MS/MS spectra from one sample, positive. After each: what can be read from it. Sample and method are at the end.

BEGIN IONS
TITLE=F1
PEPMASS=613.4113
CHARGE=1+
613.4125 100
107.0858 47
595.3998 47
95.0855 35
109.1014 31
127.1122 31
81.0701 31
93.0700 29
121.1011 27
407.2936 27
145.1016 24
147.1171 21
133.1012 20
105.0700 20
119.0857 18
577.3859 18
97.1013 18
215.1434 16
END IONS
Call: The ion is C37H57O7+. Estimated probability 0.99. RT 378 s.
Assigned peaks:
m/z 81.0701 C6H9+
m/z 93.0700 C7H9+
m/z 95.0855 C7H11+
m/z 97.1013 C7H13+
m/z 105.0700 C8H9+
m/z 107.0858 C8H11+
m/z 109.1014 C8H13+
m/z 119.0857 C9H11+
m/z 127.1122 C8H15O+
m/z 145.1016 C11H13+
m/z 147.1171 C11H15+
m/z 215.1434 C15H19O+
m/z 407.2936 C28H39O2+
m/z 595.3998 C37H55O6+ (H2O lost)
m/z 613.4125 C37H57O7+ precursor

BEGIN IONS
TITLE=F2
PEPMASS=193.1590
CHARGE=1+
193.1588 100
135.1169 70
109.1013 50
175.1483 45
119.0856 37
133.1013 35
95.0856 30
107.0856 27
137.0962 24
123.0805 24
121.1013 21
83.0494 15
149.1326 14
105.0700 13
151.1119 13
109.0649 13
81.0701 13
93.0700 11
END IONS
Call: Level 3: related to the [M+H]+ ion of alpha-Cyperone, C=C(C)C1C=C2C(C)C(=O)CCC2(C)CC1, with -C2H2 (-26.0157 Da). So [M+H]+ of C13H20O. Reads as C2H2 fewer. The scaffold is a hypothesis. RT 186 s.
Assigned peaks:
m/z 81.0701 C6H9+
m/z 83.0494 C5H7O+
m/z 93.0700 C7H9+
m/z 95.0856 C7H11+ (C6H10O lost)
m/z 105.0700 C8H9+ (C5H12O lost)
m/z 107.0856 C8H11+ (C5H10O lost)
m/z 109.0649 C7H9O+ (C6H12 lost)
m/z 109.1013 C8H13+ (C5H8O lost)
m/z 119.0856 C9H11+ (C4H10O lost)
m/z 135.1169 C10H15+ (C3H6O lost)
m/z 137.0962 C9H13O+ (C4H8 lost)
m/z 149.1326 C11H17+ (C2H4O lost)
m/z 151.1119 C10H15O+ (C3H6 lost)
m/z 175.1483 C13H19+ (H2O lost)
m/z 193.1588 C13H21O+ precursor

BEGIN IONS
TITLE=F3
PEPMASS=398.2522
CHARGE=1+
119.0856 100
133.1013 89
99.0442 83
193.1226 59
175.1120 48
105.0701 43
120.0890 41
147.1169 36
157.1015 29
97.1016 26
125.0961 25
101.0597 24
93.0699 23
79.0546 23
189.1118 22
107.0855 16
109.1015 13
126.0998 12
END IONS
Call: The ion is C19H37NNaO6+. This ion alone may not settle the call. Estimated probability 0.90. RT 311 s.
Assigned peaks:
m/z 79.0546 C6H7+
m/z 93.0699 C7H9+
m/z 97.1016 C7H13+
m/z 99.0442 C5H7O2+
m/z 101.0597 C5H9O2+
m/z 105.0701 C8H9+
m/z 107.0855 C8H11+
m/z 109.1015 C8H13+
m/z 119.0856 C9H11+
m/z 147.1169 C11H15+
m/z 157.1015 C12H13+
m/z 175.1120 C12H15O+
m/z 189.1118 C9H17O4+
m/z 193.1226 C12H17O2+

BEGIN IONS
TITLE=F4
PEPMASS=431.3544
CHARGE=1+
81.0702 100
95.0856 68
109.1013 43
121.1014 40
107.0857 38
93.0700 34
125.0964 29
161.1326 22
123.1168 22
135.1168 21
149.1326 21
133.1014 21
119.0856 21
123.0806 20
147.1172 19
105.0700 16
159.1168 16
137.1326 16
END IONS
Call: The ion is C28H47O3+. Estimated probability 0.98. RT 450 s.
Assigned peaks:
m/z 81.0702 C6H9+
m/z 93.0700 C7H9+
m/z 95.0856 C7H11+
m/z 105.0700 C8H9+
m/z 107.0857 C8H11+
m/z 109.1013 C8H13+
m/z 119.0856 C9H11+
m/z 123.1168 C9H15+
m/z 135.1168 C10H15+
m/z 137.1326 C10H17+
m/z 147.1172 C11H15+
m/z 149.1326 C11H17+
m/z 159.1168 C12H15+
m/z 161.1326 C12H17+

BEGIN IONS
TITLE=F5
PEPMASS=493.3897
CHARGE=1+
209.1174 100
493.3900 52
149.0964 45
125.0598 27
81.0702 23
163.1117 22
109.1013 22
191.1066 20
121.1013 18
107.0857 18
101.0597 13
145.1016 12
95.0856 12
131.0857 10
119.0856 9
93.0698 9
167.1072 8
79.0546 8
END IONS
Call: Precursor ion composition C30H53O5+; no structure assigned. RT 507 s.
Assigned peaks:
m/z 79.0546 C6H7+
m/z 81.0702 C6H9+
m/z 93.0698 C7H9+
m/z 95.0856 C7H11+
m/z 101.0597 C5H9O2+
m/z 107.0857 C8H11+
m/z 109.1013 C8H13+
m/z 119.0856 C9H11+
m/z 125.0598 C7H9O2+
m/z 131.0857 C10H11+
m/z 145.1016 C11H13+
m/z 163.1117 C11H15O+
m/z 167.1072 C10H15O2+
m/z 191.1066 C12H15O2+
m/z 209.1174 C12H17O3+
m/z 493.3900 C30H53O5+ precursor

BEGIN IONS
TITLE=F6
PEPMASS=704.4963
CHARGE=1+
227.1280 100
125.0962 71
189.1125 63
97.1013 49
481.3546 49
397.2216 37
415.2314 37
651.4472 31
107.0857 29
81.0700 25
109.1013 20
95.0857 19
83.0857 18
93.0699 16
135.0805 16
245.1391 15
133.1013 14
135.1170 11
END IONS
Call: Ion C37H70NO11+, likely [M+NH4]+ of C37H66O11; structure open. Estimated probability 0.99. RT 410 s.
Assigned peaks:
m/z 81.0700 C6H9+
m/z 83.0857 C6H11+
m/z 93.0699 C7H9+
m/z 95.0857 C7H11+
m/z 97.1013 C7H13+
m/z 107.0857 C8H11+
m/z 109.1013 C8H13+
m/z 135.1170 C10H15+
m/z 189.1125 C9H17O4+
m/z 227.1280 C12H19O4+
m/z 245.1391 C12H21O5+
m/z 415.2314 C21H35O8+
m/z 481.3546 C28H49O6+
m/z 651.4472 C37H63O9+ (2 H2O + NH3 lost)

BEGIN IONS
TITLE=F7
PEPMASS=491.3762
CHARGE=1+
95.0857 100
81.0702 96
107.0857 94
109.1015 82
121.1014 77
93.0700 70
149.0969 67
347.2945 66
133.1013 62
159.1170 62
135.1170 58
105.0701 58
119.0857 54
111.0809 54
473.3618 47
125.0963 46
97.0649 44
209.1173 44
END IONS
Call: Formula only (level 4): ion C30H51O5+; adduct uncertain. RT 427 s.
Assigned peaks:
m/z 81.0702 C6H9+
m/z 93.0700 C7H9+
m/z 95.0857 C7H11+
m/z 97.0649 C6H9O+
m/z 105.0701 C8H9+
m/z 107.0857 C8H11+
m/z 109.1015 C8H13+
m/z 111.0809 C7H11O+
m/z 119.0857 C9H11+
m/z 135.1170 C10H15+
m/z 159.1170 C12H15+
m/z 209.1173 C12H17O3+
m/z 347.2945 C23H39O2+
m/z 473.3618 C30H49O4+ (H2O lost)

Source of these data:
Species named by the depositors: Homo sapiens
Acquired on: Q Exactive
Extract: ethanol
Setting: house
Material: surface swab
Study: Homechem LCMS data
Tags: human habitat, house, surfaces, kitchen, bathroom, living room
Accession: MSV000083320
